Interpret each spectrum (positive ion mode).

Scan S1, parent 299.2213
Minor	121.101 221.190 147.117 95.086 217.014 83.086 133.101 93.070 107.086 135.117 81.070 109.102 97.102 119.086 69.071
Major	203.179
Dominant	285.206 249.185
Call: Composition C17H31O4+; not identified further. (p = 1.00). Observed at 10.2 min.
Peak formulas, by exact mass: 285.206 = C16H29O4+; 249.185 = C16H25O2+; 221.190 = C15H25O+; 203.179 = C15H23+; 147.117 = C11H15+; 135.117 = C10H15+; 133.101 = C10H13+; 121.101 = C9H13+; 119.086 = C9H11+; 109.102 = C8H13+; 107.086 = C8H11+; 97.102 = C7H13+; 95.086 = C7H11+; 93.070 = C7H9+; 83.086 = C6H11+; 81.070 = C6H9+; 69.071 = C5H9+

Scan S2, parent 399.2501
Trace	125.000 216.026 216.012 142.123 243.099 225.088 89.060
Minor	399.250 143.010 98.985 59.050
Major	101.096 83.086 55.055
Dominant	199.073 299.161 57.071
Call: Tri(butoxyethyl)phosphate, CCCCOCCOP(=O)(OCCOCCCC)OCCOCCCC; C18H39O7P, [M+H]+. No standard was run. (p = 0.97). Observed at 10.0 min.
Possible structures for C18H39O7P [M+H]+ (probability): Tri(butoxyethyl)phosphate, CCCCOCCOP(=O)(OCCOCCCC)OCCOCCCC (0.97); none of these (0.03)
Peak formulas, by exact mass: 399.250 = precursor; 299.161 = C12H28O6P+; 199.073 = C6H16O5P+; 143.010 = C2H8O5P+; 101.096 = C6H13O+; 98.985 = H4O4P+; 83.086 = C6H11+; 59.050 = C3H7O+; 57.071 = C4H9+; 55.055 = C4H7+

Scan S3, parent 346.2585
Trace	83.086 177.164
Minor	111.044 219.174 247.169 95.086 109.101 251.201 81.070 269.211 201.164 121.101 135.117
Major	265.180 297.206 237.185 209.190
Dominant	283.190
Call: Composition C18H36NO5+; not identified further. (p = 1.00). Observed at 10.2 min.
Peak formulas, by exact mass: 297.206 = C17H29O4+; 283.190 = C16H27O4+; 269.211 = C16H29O3+; 265.180 = C16H25O3+; 251.201 = C16H27O2+; 247.169 = C16H23O2+; 237.185 = C15H25O2+; 219.174 = C15H23O+; 209.190 = C14H25O+; 201.164 = C15H21+; 177.164 = C13H21+; 135.117 = C10H15+; 121.101 = C9H13+; 111.044 = C6H7O2+; 109.101 = C8H13+; 95.086 = C7H11+; 83.086 = C6H11+; 81.070 = C6H9+

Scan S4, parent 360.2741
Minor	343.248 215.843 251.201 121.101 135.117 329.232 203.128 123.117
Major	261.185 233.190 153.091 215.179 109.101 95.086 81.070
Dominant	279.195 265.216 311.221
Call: Composition C19H38NO5+; not identified further. (p = 1.00). Observed at 10.1 min.
Peak formulas, by exact mass: 343.248 = C19H35O5+; 329.232 = C18H33O5+; 311.221 = C18H31O4+; 279.195 = C17H27O3+; 265.216 = C17H29O2+; 261.185 = C17H25O2+; 251.201 = C16H27O2+; 233.190 = C16H25O+; 215.179 = C16H23+; 203.128 = C10H19O4+; 153.091 = C9H13O2+; 135.117 = C10H15+; 123.117 = C9H15+; 121.101 = C9H13+; 109.101 = C8H13+; 95.086 = C7H11+; 81.070 = C6H9+

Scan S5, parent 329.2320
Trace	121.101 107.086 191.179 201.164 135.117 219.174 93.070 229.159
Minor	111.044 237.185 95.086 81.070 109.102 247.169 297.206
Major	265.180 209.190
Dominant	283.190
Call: Likely formula C18H32O5 ([M+H]+, ion C18H33O5+). (p = 0.87). Observed at 10.2 min.
Peak formulas, by exact mass: 297.206 = C17H29O4+; 283.190 = C16H27O4+; 265.180 = C16H25O3+; 247.169 = C16H23O2+; 237.185 = C15H25O2+; 209.190 = C14H25O+; 201.164 = C15H21+; 191.179 = C14H23+; 121.101 = C9H13+; 111.044 = C6H7O2+; 109.102 = C8H13+; 107.086 = C8H11+; 95.086 = C7H11+; 81.070 = C6H9+

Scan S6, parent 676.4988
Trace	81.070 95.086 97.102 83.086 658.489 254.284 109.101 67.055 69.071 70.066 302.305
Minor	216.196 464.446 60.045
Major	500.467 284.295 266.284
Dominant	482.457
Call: Likely formula C36H69NO10 ([M+H]+, ion C36H70NO10+). (p = 0.96). Observed at 10.2 min.
Possible structures for C36H69NO10 [M+H]+ (probability): CCCCCCCCCCCCCCCC(O)C(COC1OC(C(=O)O)C(O)C(O)C1O)NC(=O)C(O)CCCCCCCCCC (in silico) (0.19); none of these (0.81)
Peak formulas, by exact mass: 500.467 = C30H62NO4+; 482.457 = C30H60NO3+; 464.446 = C30H58NO2+; 284.295 = C18H38NO+; 266.284 = C18H36N+; 216.196 = C12H26NO2+; 95.086 = C7H11+; 81.070 = C6H9+; 60.045 = C2H6NO+

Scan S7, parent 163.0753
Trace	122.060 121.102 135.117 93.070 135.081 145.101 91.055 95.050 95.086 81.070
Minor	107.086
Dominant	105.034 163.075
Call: Composition C10H11O2+; not identified further. (p = 1.00). Observed at 10.1 min.
Peak formulas, by exact mass: 163.075 = precursor; 107.086 = C8H11+; 105.034 = C7H5O+

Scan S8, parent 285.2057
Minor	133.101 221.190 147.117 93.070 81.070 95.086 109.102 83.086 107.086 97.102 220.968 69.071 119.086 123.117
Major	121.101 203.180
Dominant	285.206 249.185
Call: Composition C16H29O4+; not identified further. (p = 1.00). Observed at 10.2 min.
Peak formulas, by exact mass: 285.206 = precursor; 249.185 = C16H25O2+; 221.190 = C15H25O+; 203.180 = C15H23+; 147.117 = C11H15+; 133.101 = C10H13+; 123.117 = C9H15+; 121.101 = C9H13+; 119.086 = C9H11+; 109.102 = C8H13+; 107.086 = C8H11+; 97.102 = C7H13+; 95.086 = C7H11+; 93.070 = C7H9+; 83.086 = C6H11+; 81.070 = C6H9+; 69.071 = C5H9+

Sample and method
Source given for the study: Synechococcus and Environmental
MS platform: Q-Exactive HF
Preparation in this study: DOM extracted on PPL solid phase; LC-MS/MS on Q-Exactive HF in positive mode, data-dependent MS2.
Method: Q-Exactive HF, positive mode, MS2
Data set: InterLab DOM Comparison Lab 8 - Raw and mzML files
